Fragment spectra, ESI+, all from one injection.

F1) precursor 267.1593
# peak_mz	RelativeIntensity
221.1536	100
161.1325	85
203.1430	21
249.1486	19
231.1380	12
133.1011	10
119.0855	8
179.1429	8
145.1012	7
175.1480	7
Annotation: C15H23O4+; most likely C15H22O4 as [M+H]+. No structure assigned. Elutes at 406 s.
Peak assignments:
  119.0855: C9H11+ (C6H12O4 lost)
  133.1011: C10H13+ (C5H10O4 lost)
  145.1012: C11H13+ (C4H10O4 lost)
  161.1325: C12H17+ (C3H6O4 lost)
  175.1480: C13H19+ (C2H4O4 lost)
  179.1429: C12H19O+ (C3H4O3 lost)
  203.1430: C14H19O+ (CH2O2 + H2O lost)
  221.1536: C14H21O2+ (CH2O2 lost)
  231.1380: C15H19O2+ (2 H2O lost)
  249.1486: C15H21O3+ (H2O lost)

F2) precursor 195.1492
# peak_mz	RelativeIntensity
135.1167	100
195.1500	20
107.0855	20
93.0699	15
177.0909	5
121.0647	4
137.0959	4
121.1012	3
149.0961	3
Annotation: Ion formula C11H19N2O+; adduct and structure open. Elutes at 407 s.
Peak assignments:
  93.0699: C7H9+ (C4H10N2O lost)
  107.0855: C8H11+ (C3H8N2O lost)
  135.1167: C10H15+ (CH4N2O lost)
  195.1500: C11H19N2O+ precursor

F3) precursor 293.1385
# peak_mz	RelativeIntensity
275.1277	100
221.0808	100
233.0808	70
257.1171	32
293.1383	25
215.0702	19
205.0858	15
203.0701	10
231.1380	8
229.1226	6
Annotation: C16H21O5+; most likely C16H20O5 as [M+H]+. No structure assigned. Elutes at 409 s.
Peak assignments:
  203.0701: C12H11O3+ (C4H10O2 lost)
  205.0858: C12H13O3+ (C4H8O2 lost)
  215.0702: C13H11O3+ (C3H10O2 lost)
  221.0808: C12H13O4+ (C4H8O lost)
  229.1226: C15H17O2+ (CH2O2 + H2O lost)
  231.1380: C15H19O2+ (CH2O3 lost)
  233.0808: C13H13O4+ (C3H8O lost)
  257.1171: C16H17O3+ (2 H2O lost)
  275.1277: C16H19O4+ (H2O lost)
  293.1383: C16H21O5+ precursor

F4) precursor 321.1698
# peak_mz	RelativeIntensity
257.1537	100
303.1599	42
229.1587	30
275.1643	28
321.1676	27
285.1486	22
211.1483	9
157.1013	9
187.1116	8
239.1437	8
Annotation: C18H25O5+; most likely C18H24O5 as [M+H]+. No structure assigned. Elutes at 417 s.
Peak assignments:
  157.1013: C12H13+ (C6H12O5 lost)
  187.1116: C13H15O+ (C5H10O4 lost)
  211.1483: C16H19+ (C2H6O5 lost)
  229.1587: C16H21O+ (C2H4O4 lost)
  239.1437: C17H19O+ (CH6O4 lost)
  257.1537: C17H21O2+ (CH2O2 + H2O lost)
  275.1643: C17H23O3+ (CH2O2 lost)
  285.1486: C18H21O3+ (2 H2O lost)
  303.1599: C18H23O4+ (H2O lost)
  321.1676: C18H25O5+ precursor

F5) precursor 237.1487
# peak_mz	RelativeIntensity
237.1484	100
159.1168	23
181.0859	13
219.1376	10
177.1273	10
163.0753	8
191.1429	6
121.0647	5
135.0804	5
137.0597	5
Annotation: C14H21O3+; most likely C14H20O3 as [M+H]+. No structure assigned. Elutes at 400 s.
Peak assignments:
  121.0647: C8H9O+ (C6H12O2 lost)
  135.0804: C9H11O+ (C5H10O2 lost)
  137.0597: C8H9O2+ (C6H12O lost)
  159.1168: C12H15+ (C2H6O3 lost)
  163.0753: C10H11O2+ (C4H10O lost)
  177.1273: C12H17O+ (C2H4O2 lost)
  181.0859: C10H13O3+ (C4H8 lost)
  191.1429: C13H19O+ (CH2O2 lost)
  219.1376: C14H19O2+ (H2O lost)
  237.1484: C14H21O3+ precursor

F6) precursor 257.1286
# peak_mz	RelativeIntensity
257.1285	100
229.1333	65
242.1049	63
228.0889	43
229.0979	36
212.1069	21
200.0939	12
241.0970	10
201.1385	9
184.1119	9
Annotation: Ion formula C15H17N2O2+; adduct and structure open. Elutes at 440 s.
Peak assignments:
  184.1119: C13H14N+ (C2H3NO2 lost)
  200.0939: C12H12N2O+•
  201.1385: C13H17N2+ (C2O2 lost)
  212.1069: C14H14NO+ (CH3NO lost)
  228.0889: C13H12N2O2+•
  229.0979: C13H13N2O2+ (C2H4 lost)
  229.1333: C14H17N2O+ (CO lost)
  241.0970: C14H13N2O2+ (CH4 lost)
  242.1049: C14H14N2O2+•
  257.1285: C15H17N2O2+ precursor

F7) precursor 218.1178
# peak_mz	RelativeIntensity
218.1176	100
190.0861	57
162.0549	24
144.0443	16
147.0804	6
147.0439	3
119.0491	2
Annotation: Ion formula C13H16NO2+; adduct and structure open. Elutes at 419 s.
Peak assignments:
  144.0443: C9H6NO+ (C4H10O lost)
  147.0439: C9H7O2+ (C4H9N lost)
  147.0804: C10H11O+ (C3H5NO lost)
  162.0549: C9H8NO2+ (C4H8 lost)
  190.0861: C11H12NO2+ (C2H4 lost)
  218.1176: C13H16NO2+ precursor

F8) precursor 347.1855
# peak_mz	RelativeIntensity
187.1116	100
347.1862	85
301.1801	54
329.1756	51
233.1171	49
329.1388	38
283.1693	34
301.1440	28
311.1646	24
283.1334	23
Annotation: Ion formula C20H27O5+; adduct and structure open. Elutes at 404 s.
Peak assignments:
  187.1116: C13H15O+ (C7H12O4 lost)
  233.1171: C14H17O3+ (C6H10O2 lost)
  283.1334: C18H19O3+ (C2H8O2 lost)
  283.1693: C19H23O2+ (CH2O2 + H2O lost)
  301.1440: C18H21O4+ (C2H6O lost)
  301.1801: C19H25O3+ (CH2O2 lost)
  311.1646: C20H23O3+ (2 H2O lost)
  329.1756: C20H25O4+ (H2O lost)
  347.1862: C20H27O5+ precursor

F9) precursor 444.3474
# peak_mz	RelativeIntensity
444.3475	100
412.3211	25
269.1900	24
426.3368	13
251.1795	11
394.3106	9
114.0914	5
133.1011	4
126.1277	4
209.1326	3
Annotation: Ion formula C28H46NO3+; adduct and structure open. Likely class: Steroids and steroid derivatives. Elutes at 430 s.
Peak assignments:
  114.0914: C6H12NO+
  126.1277: C8H16N+
  133.1011: C10H13+
  209.1326: C16H17+
  269.1900: C19H25O+ (C9H21NO2 lost)
  394.3106: C27H40NO+ (CH6O2 lost)
  412.3211: C27H42NO2+ (CH4O lost)
  426.3368: C28H44NO2+ (H2O lost)
  444.3475: C28H46NO3+ precursor

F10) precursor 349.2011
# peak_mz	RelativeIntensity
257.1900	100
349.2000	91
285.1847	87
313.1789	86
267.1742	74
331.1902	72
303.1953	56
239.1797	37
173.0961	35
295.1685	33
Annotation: C20H29O5+; most likely C20H28O5 as [M+H]+. No structure assigned. Elutes at 441 s.
Peak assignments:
  173.0961: C12H13O+ (C8H16O4 lost)
  239.1797: C18H23+ (C2H6O5 lost)
  257.1900: C18H25O+ (C2H4O4 lost)
  267.1742: C19H23O+ (CH6O4 lost)
  285.1847: C19H25O2+ (CH2O2 + H2O lost)
  295.1685: C20H23O2+ (3 H2O lost)
  303.1953: C19H27O3+ (CH2O2 lost)
  313.1789: C20H25O3+ (2 H2O lost)
  331.1902: C20H27O4+ (H2O lost)
  349.2000: C20H29O5+ precursor

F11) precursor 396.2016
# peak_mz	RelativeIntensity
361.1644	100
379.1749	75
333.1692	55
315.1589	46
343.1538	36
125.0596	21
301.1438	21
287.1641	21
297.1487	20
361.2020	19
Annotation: C20H30NO7+; most likely C20H26O7 as [M+NH4]+. No structure assigned. Elutes at 418 s.
Peak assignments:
  125.0596: C7H9O2+
  287.1641: C18H23O3+ (C2H7NO4 lost)
  297.1487: C19H21O3+ (CH9NO4 lost)
  301.1438: C18H21O4+ (C2H9NO3 lost)
  315.1589: C19H23O4+ (CH7NO3 lost)
  333.1692: C19H25O5+ (CH5NO2 lost)
  343.1538: C20H23O5+ (2 H2O + NH3 lost)
  361.1644: C20H25O6+ (H2O + NH3 lost)
  379.1749: C20H27O7+ (NH3 lost)

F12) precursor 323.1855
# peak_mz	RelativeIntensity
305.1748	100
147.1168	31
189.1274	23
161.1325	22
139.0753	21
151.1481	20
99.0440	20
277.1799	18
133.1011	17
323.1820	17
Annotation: Ion formula C18H27O5+; adduct and structure open. Elutes at 434 s.
Peak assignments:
  99.0440: C5H7O2+
  133.1011: C10H13+ (C8H14O5 lost)
  139.0753: C8H11O2+ (C10H16O3 lost)
  147.1168: C11H15+ (C7H12O5 lost)
  151.1481: C11H19+ (C7H8O5 lost)
  161.1325: C12H17+ (C6H10O5 lost)
  189.1274: C13H17O+ (C5H10O4 lost)
  277.1799: C17H25O3+ (CH2O2 lost)
  305.1748: C18H25O4+ (H2O lost)
  323.1820: C18H27O5+ precursor

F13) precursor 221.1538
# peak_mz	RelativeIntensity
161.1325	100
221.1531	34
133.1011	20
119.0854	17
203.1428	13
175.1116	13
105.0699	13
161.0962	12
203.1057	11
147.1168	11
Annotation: Ion formula C14H21O2+; adduct and structure open. Elutes at 406 s.
Peak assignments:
  105.0699: C8H9+ (C6H12O2 lost)
  119.0854: C9H11+ (C5H10O2 lost)
  133.1011: C10H13+ (C4H8O2 lost)
  147.1168: C11H15+ (C3H6O2 lost)
  161.0962: C11H13O+ (C3H8O lost)
  161.1325: C12H17+ (C2H4O2 lost)
  175.1116: C12H15O+ (C2H6O lost)
  203.1428: C14H19O+ (H2O lost)
  221.1531: C14H21O2+ precursor

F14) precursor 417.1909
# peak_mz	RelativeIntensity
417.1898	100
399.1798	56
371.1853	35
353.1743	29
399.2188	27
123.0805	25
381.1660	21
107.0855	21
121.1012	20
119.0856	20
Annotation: Ion formula probably C23H29O7+. Elutes at 449 s.
Peak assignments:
  107.0855: C8H11+
  119.0856: C9H11+
  121.1012: C9H13+
  123.0805: C8H11O+
  353.1743: C22H25O4+ (CH2O2 + H2O lost)
  371.1853: C22H27O5+ (CH2O2 lost)
  399.1798: C23H27O6+ (H2O lost)
  417.1898: C23H29O7+ precursor

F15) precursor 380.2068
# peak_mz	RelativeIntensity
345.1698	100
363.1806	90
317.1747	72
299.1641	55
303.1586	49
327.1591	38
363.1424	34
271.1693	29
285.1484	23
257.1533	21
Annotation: Ion formula C20H30NO6+; adduct and structure open. Elutes at 435 s.
Peak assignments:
  257.1533: C17H21O2+ (C3H9NO4 lost)
  271.1693: C18H23O2+ (C2H7NO4 lost)
  285.1484: C18H21O3+ (C2H9NO3 lost)
  299.1641: C19H23O3+ (CH7NO3 lost)
  303.1586: C18H23O4+ (C2H7NO2 lost)
  317.1747: C19H25O4+ (CH5NO2 lost)
  327.1591: C20H23O4+ (2 H2O + NH3 lost)
  345.1698: C20H25O5+ (H2O + NH3 lost)
  363.1806: C20H27O6+ (NH3 lost)

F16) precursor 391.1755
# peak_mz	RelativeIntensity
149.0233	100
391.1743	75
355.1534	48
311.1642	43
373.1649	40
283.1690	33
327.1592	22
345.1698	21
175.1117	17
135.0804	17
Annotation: Level 4: C21H27O7+. Elutes at 400 s.
Peak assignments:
  135.0804: C9H11O+
  149.0233: C8H5O3+
  175.1117: C12H15O+
  283.1690: C19H23O2+ (C2H4O5 lost)
  311.1642: C20H23O3+ (CH4O4 lost)
  327.1592: C20H23O4+ (CH2O2 + H2O lost)
  345.1698: C20H25O5+ (CH2O2 lost)
  355.1534: C21H23O5+ (2 H2O lost)
  373.1649: C21H25O6+ (H2O lost)
  391.1743: C21H27O7+ precursor

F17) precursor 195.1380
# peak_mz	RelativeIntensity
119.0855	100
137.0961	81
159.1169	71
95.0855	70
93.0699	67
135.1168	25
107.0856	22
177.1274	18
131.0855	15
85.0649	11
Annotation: Ion formula C12H19O2+; adduct and structure open. Elutes at 442 s.
Peak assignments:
  85.0649: C5H9O+ (C7H10O lost)
  93.0699: C7H9+ (C5H10O2 lost)
  95.0855: C7H11+ (C5H8O2 lost)
  107.0856: C8H11+ (C4H8O2 lost)
  119.0855: C9H11+ (C3H8O2 lost)
  131.0855: C10H11+ (C2H8O2 lost)
  135.1168: C10H15+ (C2H4O2 lost)
  137.0961: C9H13O+ (C3H6O lost)
  159.1169: C12H15+ (2 H2O lost)
  177.1274: C12H17O+ (H2O lost)

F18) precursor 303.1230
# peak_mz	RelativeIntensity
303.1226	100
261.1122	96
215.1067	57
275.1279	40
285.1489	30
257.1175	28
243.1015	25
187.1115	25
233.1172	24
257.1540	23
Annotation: Ion formula C17H19O5+; adduct and structure open. Elutes at 434 s.
Peak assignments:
  187.1115: C13H15O+ (C4H4O4 lost)
  215.1067: C14H15O2+ (C3H4O3 lost)
  233.1172: C14H17O3+ (C3H2O2 lost)
  243.1015: C15H15O3+ (C2H4O2 lost)
  257.1175: C16H17O3+ (CH2O2 lost)
  261.1122: C15H17O4+ (C2H2O lost)
  275.1279: C16H19O4+ (CO lost)
  303.1226: C17H19O5+ precursor

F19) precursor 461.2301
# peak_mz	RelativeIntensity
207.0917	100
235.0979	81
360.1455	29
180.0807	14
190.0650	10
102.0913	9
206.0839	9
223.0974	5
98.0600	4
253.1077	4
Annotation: C25H29N6O3+; most likely C25H28N6O3 as [M+H]+. No structure assigned. Likely class: Benzene and substituted derivatives. Elutes at 430 s.
Peak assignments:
  102.0913: C5H12NO+
  180.0807: C13H10N+
  190.0650: C14H8N+
  207.0917: C14H11N2+
  223.0974: C13H11N4+
  235.0979: C14H11N4+
  360.1455: C20H18N5O2+ (C5H11NO lost)

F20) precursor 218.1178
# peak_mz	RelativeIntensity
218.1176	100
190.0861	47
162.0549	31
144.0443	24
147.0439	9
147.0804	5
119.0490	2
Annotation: C13H16NO2+; most likely C13H15NO2 as [M+H]+. No structure assigned. Elutes at 440 s.
Peak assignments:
  144.0443: C9H6NO+ (C4H10O lost)
  147.0439: C9H7O2+ (C4H9N lost)
  147.0804: C10H11O+ (C3H5NO lost)
  162.0549: C9H8NO2+ (C4H8 lost)
  190.0861: C11H12NO2+ (C2H4 lost)
  218.1176: C13H16NO2+ precursor
Structure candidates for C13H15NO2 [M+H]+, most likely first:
  2,4-diethoxyquinoline, CCOc1cc(OCC)c2ccccc2n1, p=0.22
  something else, p=0.78

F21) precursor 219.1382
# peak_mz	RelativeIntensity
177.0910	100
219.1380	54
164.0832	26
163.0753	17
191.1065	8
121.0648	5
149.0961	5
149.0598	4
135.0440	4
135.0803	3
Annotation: Ion formula C14H19O2+; adduct and structure open. Elutes at 412 s.
Peak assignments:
  121.0648: C8H9O+ (C6H10O lost)
  135.0440: C8H7O2+ (C6H12 lost)
  149.0598: C9H9O2+ (C5H10 lost)
  149.0961: C10H13O+ (C4H6O lost)
  163.0753: C10H11O2+ (C4H8 lost)
  164.0832: C10H12O2+•
  177.0910: C11H13O2+ (C3H6 lost)
  191.1065: C12H15O2+ (C2H4 lost)
  219.1380: C14H19O2+ precursor
Structure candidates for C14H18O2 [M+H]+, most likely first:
  2,2,7,7-tetramethyl-3,6-dihydrofuro[3,2-g][1]benzofuran, CC1(C)Cc2ccc3c(c2O1)OC(C)(C)C3, p=0.06
  3,8-dimethyl-2,3,4,7,8,9-hexahydropyrano[2,3-g]chromene, CC1COc2cc3c(cc2C1)OCC(C)C3, p=0.05
  2,2-dimethyl-7-(2-methylprop-2-enoxy)-3H-1-benzofuran, C=C(C)COc1cccc2c1OC(C)(C)C2, p=0.04
  something else, p=0.85

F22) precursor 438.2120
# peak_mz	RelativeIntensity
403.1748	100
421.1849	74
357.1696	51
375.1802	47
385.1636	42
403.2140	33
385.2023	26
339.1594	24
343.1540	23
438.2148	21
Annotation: C22H32NO8+; most likely C22H28O8 as [M+NH4]+. No structure assigned. Elutes at 418 s.
Peak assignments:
  339.1594: C21H23O4+ (CH9NO4 lost)
  343.1540: C20H23O5+ (C2H9NO3 lost)
  357.1696: C21H25O5+ (CH7NO3 lost)
  375.1802: C21H27O6+ (CH5NO2 lost)
  385.1636: C22H25O6+ (2 H2O + NH3 lost)
  403.1748: C22H27O7+ (H2O + NH3 lost)
  421.1849: C22H29O8+ (NH3 lost)
  438.2148: C22H32NO8+ precursor

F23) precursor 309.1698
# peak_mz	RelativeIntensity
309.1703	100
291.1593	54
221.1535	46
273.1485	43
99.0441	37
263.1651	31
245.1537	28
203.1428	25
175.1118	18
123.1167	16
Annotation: Ion formula C17H25O5+; adduct and structure open. Elutes at 406 s.
Peak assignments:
  99.0441: C5H7O2+
  123.1167: C9H15+ (C8H10O5 lost)
  175.1118: C12H15O+ (C5H10O4 lost)
  203.1428: C14H19O+ (C3H6O4 lost)
  221.1535: C14H21O2+ (C3H4O3 lost)
  245.1537: C16H21O2+ (CH2O2 + H2O lost)
  273.1485: C17H21O3+ (2 H2O lost)
  291.1593: C17H23O4+ (H2O lost)
  309.1703: C17H25O5+ precursor
Structure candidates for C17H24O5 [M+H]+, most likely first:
  CC(=O)C1=C(C)C2CCC(C)C3CCC4(C)OOC23C(O1)O4, p=0.19
  C=CCC1C(=O)OC2OC3(C)CCC4C(C)CCC1C24OO3, p=0.13
  something else, p=0.68

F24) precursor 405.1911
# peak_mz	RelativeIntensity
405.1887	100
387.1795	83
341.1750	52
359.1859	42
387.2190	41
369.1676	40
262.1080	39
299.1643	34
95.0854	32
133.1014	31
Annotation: Ion formula C22H29O7+; adduct and structure open. Elutes at 446 s.
Peak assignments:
  95.0854: C7H11+
  133.1014: C10H13+
  299.1643: C19H23O3+ (C3H6O4 lost)
  341.1750: C21H25O4+ (CH2O2 + H2O lost)
  359.1859: C21H27O5+ (CH2O2 lost)
  387.1795: C22H27O6+ (H2O lost)
  405.1887: C22H29O7+ precursor

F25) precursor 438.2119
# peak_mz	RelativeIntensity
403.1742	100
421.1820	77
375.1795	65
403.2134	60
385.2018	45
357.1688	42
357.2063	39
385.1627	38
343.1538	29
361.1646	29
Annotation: C22H32NO8+; most likely C22H28O8 as [M+NH4]+. No structure assigned. Elutes at 440 s.
Peak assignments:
  343.1538: C20H23O5+ (C2H9NO3 lost)
  357.1688: C21H25O5+ (CH7NO3 lost)
  361.1646: C20H25O6+ (C2H7NO2 lost)
  375.1795: C21H27O6+ (CH5NO2 lost)
  403.1742: C22H27O7+ (H2O + NH3 lost)

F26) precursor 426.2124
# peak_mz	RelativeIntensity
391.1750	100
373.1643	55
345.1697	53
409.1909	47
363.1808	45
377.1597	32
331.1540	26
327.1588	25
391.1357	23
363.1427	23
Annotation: C21H32NO8+; most likely C21H28O8 as [M+NH4]+. No structure assigned. Elutes at 404 s.
Peak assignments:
  327.1588: C20H23O4+ (CH9NO4 lost)
  331.1540: C19H23O5+ (C2H9NO3 lost)
  345.1697: C20H25O5+ (CH7NO3 lost)
  363.1427: C19H23O7+ (C2H9NO lost)
  363.1808: C20H27O6+ (CH5NO2 lost)
  373.1643: C21H25O6+ (2 H2O + NH3 lost)
  377.1597: C20H25O7+ (CH7NO lost)
  391.1750: C21H27O7+ (H2O + NH3 lost)

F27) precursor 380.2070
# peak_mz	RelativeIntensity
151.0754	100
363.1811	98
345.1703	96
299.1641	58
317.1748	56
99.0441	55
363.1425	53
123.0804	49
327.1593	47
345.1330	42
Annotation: Ion formula C20H30NO6+; adduct and structure open. Elutes at 397 s.
Peak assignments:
  99.0441: C5H7O2+
  123.0804: C8H11O+
  151.0754: C9H11O2+
  299.1641: C19H23O3+ (CH7NO3 lost)
  317.1748: C19H25O4+ (CH5NO2 lost)
  327.1593: C20H23O4+ (2 H2O + NH3 lost)
  345.1703: C20H25O5+ (H2O + NH3 lost)
  363.1811: C20H27O6+ (NH3 lost)

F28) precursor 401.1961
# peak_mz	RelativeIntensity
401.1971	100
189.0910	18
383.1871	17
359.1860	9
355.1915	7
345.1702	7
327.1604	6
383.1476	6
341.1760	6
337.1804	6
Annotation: Ion formula C23H29O6+; adduct and structure open. Elutes at 449 s.
Peak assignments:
  189.0910: C12H13O2+
  337.1804: C22H25O3+ (CH2O2 + H2O lost)
  345.1702: C20H25O5+ (C3H4O lost)
  355.1915: C22H27O4+ (CH2O2 lost)
  359.1860: C21H27O5+ (C2H2O lost)
  401.1971: C23H29O6+ precursor
Structure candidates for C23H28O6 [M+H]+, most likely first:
  CC12CCC(=O)C=C1CC(C(=O)O)C1C3CCC4(CCC(=O)O4)C3(C)CC3OC312, p=0.18
  CC12CC3OC34C(C3CC5(CC(=O)CCC54C)OC3=O)C1CCC21CCC(=O)O1, p=0.06
  something else, p=0.76

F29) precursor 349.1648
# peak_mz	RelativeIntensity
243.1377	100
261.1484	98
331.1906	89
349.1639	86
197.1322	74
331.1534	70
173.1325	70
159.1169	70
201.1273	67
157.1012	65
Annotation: Ion formula C19H25O6+; adduct and structure open. Elutes at 451 s.
Peak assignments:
  157.1012: C12H13+ (C7H12O6 lost)
  159.1169: C12H15+ (C7H10O6 lost)
  173.1325: C13H17+ (C6H8O6 lost)
  197.1322: C15H17+ (C4H8O6 lost)
  201.1273: C14H17O+ (C5H8O5 lost)
  243.1377: C16H19O2+ (C3H6O4 lost)
  261.1484: C16H21O3+ (C3H4O3 lost)
  331.1534: C19H23O5+ (H2O lost)
  349.1639: C19H25O6+ precursor

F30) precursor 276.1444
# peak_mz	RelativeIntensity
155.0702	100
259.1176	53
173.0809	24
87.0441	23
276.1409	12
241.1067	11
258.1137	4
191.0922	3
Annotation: Ion formula C12H22NO6+; adduct and structure open. Elutes at 414 s.
Peak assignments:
  87.0441: C4H7O2+ (C8H15NO4 lost)
  155.0702: C8H11O3+ (C4H11NO3 lost)
  173.0809: C8H13O4+ (C4H9NO2 lost)
  241.1067: C12H17O5+ (H2O + NH3 lost)
  259.1176: C12H19O6+ (NH3 lost)
  276.1409: C12H22NO6+ precursor

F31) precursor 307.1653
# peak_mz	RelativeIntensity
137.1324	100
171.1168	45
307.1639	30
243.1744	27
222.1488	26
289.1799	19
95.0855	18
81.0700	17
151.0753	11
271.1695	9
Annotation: Ion formula C16H23N2O4+; adduct and structure open. Another ion of the same compound would help confirm this. Elutes at 428 s.
Peak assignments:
  81.0700: C6H9+
  95.0855: C7H11+
  137.1324: C10H17+ (C6H6N2O4 lost)
  151.0753: C9H11O2+ (C7H12N2O2 lost)
  171.1168: C13H15+ (C3H8N2O4 lost)
  222.1488: C13H20NO2+ (C3H3NO2 lost)
  307.1639: C16H23N2O4+ precursor

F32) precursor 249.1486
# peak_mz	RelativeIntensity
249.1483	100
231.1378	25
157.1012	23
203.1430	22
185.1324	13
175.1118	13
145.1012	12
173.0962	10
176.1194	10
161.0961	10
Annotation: C15H21O3+; most likely C15H20O3 as [M+H]+. No structure assigned. Elutes at 433 s.
Peak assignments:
  145.1012: C11H13+ (C4H8O3 lost)
  157.1012: C12H13+ (C3H8O3 lost)
  161.0961: C11H13O+ (C4H8O2 lost)
  173.0962: C12H13O+ (C3H8O2 lost)
  175.1118: C12H15O+ (C3H6O2 lost)
  176.1194: C12H16O+•
  185.1324: C14H17+ (CH2O2 + H2O lost)
  203.1430: C14H19O+ (CH2O2 lost)
  231.1378: C15H19O2+ (H2O lost)
  249.1483: C15H21O3+ precursor

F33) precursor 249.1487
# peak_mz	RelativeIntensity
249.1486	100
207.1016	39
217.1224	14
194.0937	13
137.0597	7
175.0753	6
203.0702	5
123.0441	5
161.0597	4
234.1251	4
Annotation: Ion formula C15H21O3+; adduct and structure open. Elutes at 455 s.
Peak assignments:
  123.0441: C7H7O2+ (C8H14O lost)
  137.0597: C8H9O2+ (C7H12O lost)
  161.0597: C10H9O2+ (C5H12O lost)
  175.0753: C11H11O2+ (C4H10O lost)
  194.0937: C11H14O3+•
  207.1016: C12H15O3+ (C3H6 lost)
  217.1224: C14H17O2+ (CH4O lost)
  234.1251: C14H18O3+•
  249.1486: C15H21O3+ precursor

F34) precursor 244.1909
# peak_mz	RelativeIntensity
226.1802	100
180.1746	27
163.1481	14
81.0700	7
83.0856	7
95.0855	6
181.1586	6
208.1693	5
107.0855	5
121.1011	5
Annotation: C13H26NO3+; most likely C13H25NO3 as [M+H]+. No structure assigned. Likely class: Fatty Acyls. Elutes at 445 s.
Peak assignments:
  81.0700: C6H9+ (C7H17NO3 lost)
  83.0856: C6H11+ (C7H15NO3 lost)
  95.0855: C7H11+ (C6H15NO3 lost)
  107.0855: C8H11+ (C5H15NO3 lost)
  121.1011: C9H13+ (C4H13NO3 lost)
  163.1481: C12H19+ (CH7NO3 lost)
  180.1746: C12H22N+ (CH2O2 + H2O lost)
  181.1586: C12H21O+ (CH5NO2 lost)
  208.1693: C13H22NO+ (2 H2O lost)
  226.1802: C13H24NO2+ (H2O lost)
Structure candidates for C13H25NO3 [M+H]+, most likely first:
  13-amino-13-oxotridecanoic acid, NC(=O)CCCCCCCCCCCC(=O)O (in silico), p=0.21
  something else, p=0.79

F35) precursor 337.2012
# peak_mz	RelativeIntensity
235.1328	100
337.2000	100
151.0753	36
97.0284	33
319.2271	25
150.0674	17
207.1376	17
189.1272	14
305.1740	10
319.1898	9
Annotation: Ion formula C19H29O5+; adduct and structure open. Elutes at 450 s.
Peak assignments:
  97.0284: C5H5O2+
  150.0674: C9H10O2+•
  151.0753: C9H11O2+ (C10H18O3 lost)
  189.1272: C13H17O+ (C6H12O4 lost)
  207.1376: C13H19O2+ (C6H10O3 lost)
  235.1328: C14H19O3+ (C5H10O2 lost)
  305.1740: C18H25O4+ (CH4O lost)
  319.1898: C19H27O4+ (H2O lost)
  337.2000: C19H29O5+ precursor

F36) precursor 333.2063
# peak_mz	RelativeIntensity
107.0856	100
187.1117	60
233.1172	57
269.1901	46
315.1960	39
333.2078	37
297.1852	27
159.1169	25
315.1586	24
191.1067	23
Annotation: Ion formula C20H29O4+; adduct and structure open. Elutes at 415 s.
Peak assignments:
  107.0856: C8H11+
  159.1169: C12H15+ (C8H14O4 lost)
  187.1117: C13H15O+ (C7H14O3 lost)
  191.1067: C12H15O2+ (C8H14O2 lost)
  233.1172: C14H17O3+ (C6H12O lost)
  269.1901: C19H25O+ (CH2O2 + H2O lost)
  297.1852: C20H25O2+ (2 H2O lost)
  315.1960: C20H27O3+ (H2O lost)
  333.2078: C20H29O4+ precursor

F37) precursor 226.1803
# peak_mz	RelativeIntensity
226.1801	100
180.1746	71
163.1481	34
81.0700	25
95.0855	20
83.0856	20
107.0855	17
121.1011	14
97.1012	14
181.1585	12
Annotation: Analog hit: Brassylic acid | O=C(O)CCCCCCCCCCCC(=O)O | [M+H-H2O]+ | delta -0.9840 | +HN -O. Ion formula C13H24NO2+. Likely change: O replaced by NH (such as acid to amide). The formula is firmer than the structure. Possibly an in-source product of F34. Elutes at 445 s.
Peak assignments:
  81.0700: C6H9+ (C7H15NO2 lost)
  83.0856: C6H11+ (C7H13NO2 lost)
  95.0855: C7H11+ (C6H13NO2 lost)
  97.1012: C7H13+ (C6H11NO2 lost)
  107.0855: C8H11+ (C5H13NO2 lost)
  121.1011: C9H13+ (C4H11NO2 lost)
  163.1481: C12H19+ (CH5NO2 lost)
  180.1746: C12H22N+ (CH2O2 lost)
  181.1585: C12H21O+ (CH3NO lost)
  226.1801: C13H24NO2+ precursor

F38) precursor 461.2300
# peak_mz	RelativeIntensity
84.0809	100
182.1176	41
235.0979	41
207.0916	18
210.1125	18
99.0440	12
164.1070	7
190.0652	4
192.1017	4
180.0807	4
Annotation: Ion formula C25H29N6O3+; adduct and structure open. Likely class: Benzene and substituted derivatives. Elutes at 407 s.
Peak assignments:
  84.0809: C5H10N+
  99.0440: C5H7O2+
  164.1070: C10H14NO+
  182.1176: C10H16NO2+
  207.0916: C14H11N2+
  210.1125: C11H16NO3+
  235.0979: C14H11N4+

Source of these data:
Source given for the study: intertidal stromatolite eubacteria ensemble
Acquired on: Q Exactive
Method: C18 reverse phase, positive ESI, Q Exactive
Material: pool water (dissolved organic matter)
Setting: stromatolite barrage pool
Extract: methanol (100%)
Site: S1
Dataset: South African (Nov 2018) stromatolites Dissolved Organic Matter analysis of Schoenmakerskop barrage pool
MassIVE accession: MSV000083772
